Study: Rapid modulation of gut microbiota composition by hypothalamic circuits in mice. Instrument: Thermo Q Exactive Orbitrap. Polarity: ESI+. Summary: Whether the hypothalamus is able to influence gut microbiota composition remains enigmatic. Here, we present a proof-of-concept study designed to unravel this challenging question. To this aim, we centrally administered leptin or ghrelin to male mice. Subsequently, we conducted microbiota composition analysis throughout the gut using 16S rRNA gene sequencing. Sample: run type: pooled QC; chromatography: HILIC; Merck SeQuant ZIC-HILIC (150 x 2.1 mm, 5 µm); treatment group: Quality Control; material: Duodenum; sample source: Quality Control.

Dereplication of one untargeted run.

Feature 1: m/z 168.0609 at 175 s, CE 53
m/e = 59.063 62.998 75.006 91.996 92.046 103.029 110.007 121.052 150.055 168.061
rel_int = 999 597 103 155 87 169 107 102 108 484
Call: No confident match or formula.

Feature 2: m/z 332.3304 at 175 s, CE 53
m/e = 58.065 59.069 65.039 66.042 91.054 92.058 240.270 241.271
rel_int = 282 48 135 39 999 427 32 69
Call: [M]+ of C23H42N: Benzyl-dimethyl-tetradecylammonium, CCCCCCCCCCCCCC[N+](C)(C)Cc1ccccc1, or an isomer much like it. Likely class: Benzene and substituted derivatives.
Peak formulas, by exact mass: 91.054 C7H7+; 65.039 C5H5+; 58.065 C3H8N+
Structure candidates for C23H42N [M]+, most likely first: Benzyl-dimethyl-tetradecylammonium, CCCCCCCCCCCCCC[N+](C)(C)Cc1ccccc1 95%; something else 5%

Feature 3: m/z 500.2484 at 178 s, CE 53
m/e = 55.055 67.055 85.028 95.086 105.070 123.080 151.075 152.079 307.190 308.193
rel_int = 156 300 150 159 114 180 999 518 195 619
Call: Ion C24H38NO10+, likely [M+NH4]+ of C24H34O10; structure open.
Peak formulas, by exact mass: 307.190 C18H27O4+; 151.075 C9H11O2+; 123.080 C8H11O+; 105.070 C8H9+; 95.086 C7H11+; 85.028 C4H5O2+; 67.055 C5H7+; 55.055 C4H7+

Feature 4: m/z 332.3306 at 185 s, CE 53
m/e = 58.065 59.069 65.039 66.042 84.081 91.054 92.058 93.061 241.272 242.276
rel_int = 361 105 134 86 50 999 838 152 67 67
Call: [M]+ of C23H42N: Benzyl-dimethyl-tetradecylammonium, CCCCCCCCCCCCCC[N+](C)(C)Cc1ccccc1, or an isomer much like it. Likely class: Benzene and substituted derivatives.
Peak formulas, by exact mass: 91.054 C7H7+; 84.081 C5H10N+; 65.039 C5H5+; 58.065 C3H8N+
Structure candidates for C23H42N [M]+, most likely first: Benzyl-dimethyl-tetradecylammonium, CCCCCCCCCCCCCC[N+](C)(C)Cc1ccccc1 95%; something else 5%

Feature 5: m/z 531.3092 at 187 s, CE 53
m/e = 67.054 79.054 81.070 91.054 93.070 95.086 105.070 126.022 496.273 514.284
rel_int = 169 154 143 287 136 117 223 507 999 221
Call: Ion formula probably C26H47N2O7S+. This ion alone may not settle the call.
Peak formulas, by exact mass: 514.284 C26H44NO7S+; 496.273 C26H42NO6S+; 126.022 C2H8NO3S+; 105.070 C8H9+; 95.086 C7H11+; 93.070 C7H9+; 91.054 C7H7+; 81.070 C6H9+; 79.054 C6H7+; 67.054 C5H7+

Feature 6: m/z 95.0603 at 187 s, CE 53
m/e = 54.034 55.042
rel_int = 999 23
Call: Ion formula C5H7N2+; adduct and structure open.
Peak formulas, by exact mass: 54.034 C3H4N+

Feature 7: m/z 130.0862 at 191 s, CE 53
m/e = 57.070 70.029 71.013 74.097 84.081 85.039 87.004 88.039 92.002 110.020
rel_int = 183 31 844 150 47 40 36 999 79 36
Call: Ion C6H12NO2+, likely [M+H]+ of C6H11NO2; structure open.
Peak formulas, by exact mass: 88.039 C3H6NO2+; 84.081 C5H10N+; 74.097 C4H12N+; 71.013 C3H3O2+; 57.070 C4H9+
Structure candidates for C6H11NO2 [M+H]+, most likely first: CC(C)NC(=O)C=CO (in silico) 9%; 3-propoxyprop-2-enamide, CCCOC=CC(N)=O 3%; 3-hydroxy-N-propylprop-2-enamide, CCCNC(=O)C=CO 3%; something else 85%

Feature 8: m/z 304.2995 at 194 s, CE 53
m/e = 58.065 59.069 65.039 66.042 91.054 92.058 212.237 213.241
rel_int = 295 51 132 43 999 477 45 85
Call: [M]+ of C21H38N: Benzododecinium, CCCCCCCCCCCC[N+](C)(C)Cc1ccccc1, or an isomer much like it. Likely class: Benzene and substituted derivatives.
Peak formulas, by exact mass: 212.237 C14H30N+; 91.054 C7H7+; 65.039 C5H5+; 58.065 C3H8N+
Structure candidates for C21H38N [M]+, most likely first: Benzododecinium, CCCCCCCCCCCC[N+](C)(C)Cc1ccccc1 99%; something else 1%

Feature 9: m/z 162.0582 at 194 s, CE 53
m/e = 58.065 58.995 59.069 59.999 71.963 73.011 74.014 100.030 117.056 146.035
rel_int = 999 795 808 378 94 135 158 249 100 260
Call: Ion C6H12NO2S+, likely [M+H]+ of C6H11NO2S; structure open. Likely class: Carboxylic acids and derivatives.
Peak formulas, by exact mass: 73.011 C3H5S+; 58.995 C2H3S+; 58.065 C3H8N+
Structure candidates for C6H11NO2S [M+H]+, most likely first: 2-ethyl-1,3-thiazolidine-4-carboxylic acid, CCC1NC(C(=O)O)CS1 30%; CC1(C)NC(C(=O)O)CS1 24%; something else 46%

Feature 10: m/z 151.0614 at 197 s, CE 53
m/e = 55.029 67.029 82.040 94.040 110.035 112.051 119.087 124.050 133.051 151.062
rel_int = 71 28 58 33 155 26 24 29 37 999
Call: Ion formula C6H7N4O+; adduct and structure open. Likely class: Imidazopyrimidines.
Peak formulas, by exact mass: 151.062 C6H7N4O+ (precursor); 133.051 C6H5N4+; 124.050 C5H6N3O+; 112.051 C4H6N3O+; 110.035 C4H4N3O+; 94.040 C4H4N3+; 82.040 C3H4N3+; 67.029 C3H3N2+; 55.029 C2H3N2+

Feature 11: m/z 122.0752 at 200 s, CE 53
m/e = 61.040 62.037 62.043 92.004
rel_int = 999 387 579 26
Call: Not annotated.

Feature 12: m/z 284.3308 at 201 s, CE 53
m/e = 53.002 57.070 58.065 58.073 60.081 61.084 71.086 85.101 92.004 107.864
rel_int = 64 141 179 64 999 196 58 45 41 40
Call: Ion C19H42N+, likely [M]+ of C19H42N; structure open. Likely class: Organonitrogen compounds.
Peak formulas, by exact mass: 85.101 C6H13+; 71.086 C5H11+; 60.081 C3H10N+; 58.065 C3H8N+; 57.070 C4H9+
Structure candidates for C19H42N [M]+, most likely first: cetrimonium, CCCCCCCCCCCCCCCC[N+](C)(C)C 17%; something else 83%

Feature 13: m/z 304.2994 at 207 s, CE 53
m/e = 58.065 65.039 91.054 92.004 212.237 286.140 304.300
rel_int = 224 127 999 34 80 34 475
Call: [M]+ of C21H38N: Benzododecinium, CCCCCCCCCCCC[N+](C)(C)Cc1ccccc1, or an isomer much like it. Likely class: Benzene and substituted derivatives.
Peak formulas, by exact mass: 304.300 C21H38N+ (precursor); 212.237 C14H30N+; 91.054 C7H7+; 65.039 C5H5+; 58.065 C3H8N+
Structure candidates for C21H38N [M]+, most likely first: Benzododecinium, CCCCCCCCCCCC[N+](C)(C)Cc1ccccc1 95%; something else 5%

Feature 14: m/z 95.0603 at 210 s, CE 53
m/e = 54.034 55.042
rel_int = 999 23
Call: Ion formula C5H7N2+; adduct and structure open.
Peak formulas, by exact mass: 54.034 C3H4N+

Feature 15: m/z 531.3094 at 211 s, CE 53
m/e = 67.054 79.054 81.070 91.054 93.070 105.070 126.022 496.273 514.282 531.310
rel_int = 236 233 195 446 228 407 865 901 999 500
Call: Ion formula probably C26H47N2O7S+. This ion alone may not settle the call.
Peak formulas, by exact mass: 531.310 C26H47N2O7S+ (precursor); 514.282 C26H44NO7S+; 496.273 C26H42NO6S+; 126.022 C2H8NO3S+; 105.070 C8H9+; 93.070 C7H9+; 91.054 C7H7+; 81.070 C6H9+; 79.054 C6H7+; 67.054 C5H7+

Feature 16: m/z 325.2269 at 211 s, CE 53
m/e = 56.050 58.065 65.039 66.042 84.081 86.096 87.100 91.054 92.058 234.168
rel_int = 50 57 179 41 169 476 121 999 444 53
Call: Best structure, with high confidence: Denatonium, CC[N+](CC)(CC(=O)Nc1c(C)cccc1C)Cc1ccccc1 (C21H29N2O, [M]+). Likely class: Carboxylic acids and derivatives.
Peak formulas, by exact mass: 91.054 C7H7+ benzyl/tropylium; 86.096 C5H12N+; 84.081 C5H10N+; 65.039 C5H5+; 58.065 C3H8N+; 56.050 C3H6N+
Structure candidates for C21H29N2O [M]+, most likely first: Denatonium, CC[N+](CC)(CC(=O)Nc1c(C)cccc1C)Cc1ccccc1 92%; something else 8%

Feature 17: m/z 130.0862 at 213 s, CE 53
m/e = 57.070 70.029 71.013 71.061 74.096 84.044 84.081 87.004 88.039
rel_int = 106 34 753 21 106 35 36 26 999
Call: Ion C6H12NO2+, likely [M+H]+ of C6H11NO2; structure open.
Peak formulas, by exact mass: 88.039 C3H6NO2+; 74.096 C4H12N+; 71.013 C3H3O2+; 57.070 C4H9+
Structure candidates for C6H11NO2 [M+H]+, most likely first: CC(C)NC(=O)C=CO (in silico) 9%; 3-propoxyprop-2-enamide, CCCOC=CC(N)=O 3%; 3-hydroxy-N-propylprop-2-enamide, CCCNC(=O)C=CO 3%; something else 85%

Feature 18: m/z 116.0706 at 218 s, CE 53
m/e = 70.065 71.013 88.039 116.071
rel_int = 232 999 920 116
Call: Ion formula C5H10NO2+; adduct and structure open. May be an in-source fragment.
Peak formulas, by exact mass: 116.071 C5H10NO2+ (precursor); 88.039 C3H6NO2+; 71.013 C3H3O2+; 70.065 C4H8N+

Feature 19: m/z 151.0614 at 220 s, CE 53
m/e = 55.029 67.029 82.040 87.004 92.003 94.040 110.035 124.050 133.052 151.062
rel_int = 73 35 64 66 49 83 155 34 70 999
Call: Ion formula C6H7N4O+; adduct and structure open. Likely class: Imidazopyrimidines.
Peak formulas, by exact mass: 151.062 C6H7N4O+ (precursor); 133.052 C6H5N4+; 124.050 C5H6N3O+; 110.035 C4H4N3O+; 94.040 C4H4N3+; 82.040 C3H4N3+; 67.029 C3H3N2+; 55.029 C2H3N2+

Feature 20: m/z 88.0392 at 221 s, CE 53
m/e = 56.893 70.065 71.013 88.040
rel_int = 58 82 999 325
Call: Ion formula C3H6NO2+; adduct and structure open.
Peak formulas, by exact mass: 88.040 C3H6NO2+ (precursor); 71.013 C3H3O2+

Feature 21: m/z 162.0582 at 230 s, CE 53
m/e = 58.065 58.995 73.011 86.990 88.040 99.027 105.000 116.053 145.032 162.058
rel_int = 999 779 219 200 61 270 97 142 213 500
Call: Ion C6H12NO2S+, likely [M+H]+ of C6H11NO2S; structure open. Likely class: Carboxylic acids and derivatives.
Peak formulas, by exact mass: 162.058 C6H12NO2S+ (precursor); 145.032 C6H9O2S+; 116.053 C5H10NS+; 105.000 C3H5O2S+; 99.027 C5H7S+; 88.040 C3H6NO2+; 86.990 C3H3OS+; 73.011 C3H5S+; 58.995 C2H3S+; 58.065 C3H8N+
Structure candidates for C6H11NO2S [M+H]+, most likely first: CC1(C)NC(C(=O)O)CS1 29%; 2-ethyl-1,3-thiazolidine-4-carboxylic acid, CCC1NC(C(=O)O)CS1 24%; 6-methylthiomorpholine-3-carboxylic acid, CC1CNC(C(=O)O)CS1 4%; something else 43%

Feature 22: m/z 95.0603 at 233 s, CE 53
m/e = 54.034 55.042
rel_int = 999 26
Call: Ion formula C5H7N2+; adduct and structure open.
Peak formulas, by exact mass: 54.034 C3H4N+

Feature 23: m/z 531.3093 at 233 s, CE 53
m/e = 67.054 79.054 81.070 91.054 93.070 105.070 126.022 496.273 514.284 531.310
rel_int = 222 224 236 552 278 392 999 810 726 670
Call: Ion C26H47N2O7S+; neutral C26H43NO7S, RDBE 6; structure open.
Peak formulas, by exact mass: 531.310 C26H47N2O7S+ (precursor); 514.284 C26H44NO7S+; 496.273 C26H42NO6S+; 126.022 C2H8NO3S+; 105.070 C8H9+; 93.070 C7H9+; 91.054 C7H7+; 81.070 C6H9+; 79.054 C6H7+; 67.054 C5H7+

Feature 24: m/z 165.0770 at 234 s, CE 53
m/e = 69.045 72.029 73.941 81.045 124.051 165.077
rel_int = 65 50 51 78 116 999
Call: Ion formula C7H9N4O+; adduct and structure open.
Peak formulas, by exact mass: 165.077 C7H9N4O+ (precursor); 124.051 C5H6N3O+; 81.045 C4H5N2+; 69.045 C3H5N2+

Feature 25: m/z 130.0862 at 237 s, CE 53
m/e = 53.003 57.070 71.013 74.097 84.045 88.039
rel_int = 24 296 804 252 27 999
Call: Ion C6H12NO2+, likely [M+H]+ of C6H11NO2; structure open.
Peak formulas, by exact mass: 88.039 C3H6NO2+; 74.097 C4H12N+; 71.013 C3H3O2+; 57.070 C4H9+
Structure candidates for C6H11NO2 [M+H]+, most likely first: CC(C)NC(=O)C=CO (in silico) 9%; 3-propoxyprop-2-enamide, CCCOC=CC(N)=O 3%; 3-hydroxy-N-propylprop-2-enamide, CCCNC(=O)C=CO 3%; something else 85%

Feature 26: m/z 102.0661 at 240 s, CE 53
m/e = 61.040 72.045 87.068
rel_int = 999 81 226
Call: Ion formula C3H8N3O+; adduct and structure open.

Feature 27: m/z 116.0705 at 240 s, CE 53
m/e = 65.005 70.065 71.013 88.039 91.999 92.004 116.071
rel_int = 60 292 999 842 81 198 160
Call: Ion C5H10NO2+, likely [M+H]+ of C5H9NO2; structure open.
Peak formulas, by exact mass: 116.071 C5H10NO2+ (precursor); 88.039 C3H6NO2+; 71.013 C3H3O2+; 70.065 C4H8N+

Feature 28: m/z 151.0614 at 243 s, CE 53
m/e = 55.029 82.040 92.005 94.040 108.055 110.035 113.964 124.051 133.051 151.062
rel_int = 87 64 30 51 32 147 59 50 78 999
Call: Ion formula C6H7N4O+; adduct and structure open. Likely class: Imidazopyrimidines.
Peak formulas, by exact mass: 151.062 C6H7N4O+ (precursor); 133.051 C6H5N4+; 124.051 C5H6N3O+; 110.035 C4H4N3O+; 108.055 C5H6N3+; 94.040 C4H4N3+; 82.040 C3H4N3+; 55.029 C2H3N2+

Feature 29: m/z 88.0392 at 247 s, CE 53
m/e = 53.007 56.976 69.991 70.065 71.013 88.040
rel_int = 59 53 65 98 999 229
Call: Ion formula C3H6NO2+; adduct and structure open.
Peak formulas, by exact mass: 88.040 C3H6NO2+ (precursor); 71.013 C3H3O2+

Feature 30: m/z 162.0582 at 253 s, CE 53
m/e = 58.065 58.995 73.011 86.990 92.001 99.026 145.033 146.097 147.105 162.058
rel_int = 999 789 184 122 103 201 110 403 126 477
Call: Ion C6H12NO2S+, likely [M+H]+ of C6H11NO2S; structure open. Likely class: Carboxylic acids and derivatives.
Peak formulas, by exact mass: 162.058 C6H12NO2S+ (precursor); 99.026 C5H7S+; 86.990 C3H3OS+; 73.011 C3H5S+; 58.995 C2H3S+; 58.065 C3H8N+
Structure candidates for C6H11NO2S [M+H]+, most likely first: CC1(C)NC(C(=O)O)CS1 29%; 2-ethyl-1,3-thiazolidine-4-carboxylic acid, CCC1NC(C(=O)O)CS1 24%; 6-methylthiomorpholine-3-carboxylic acid, CC1CNC(C(=O)O)CS1 4%; something else 43%
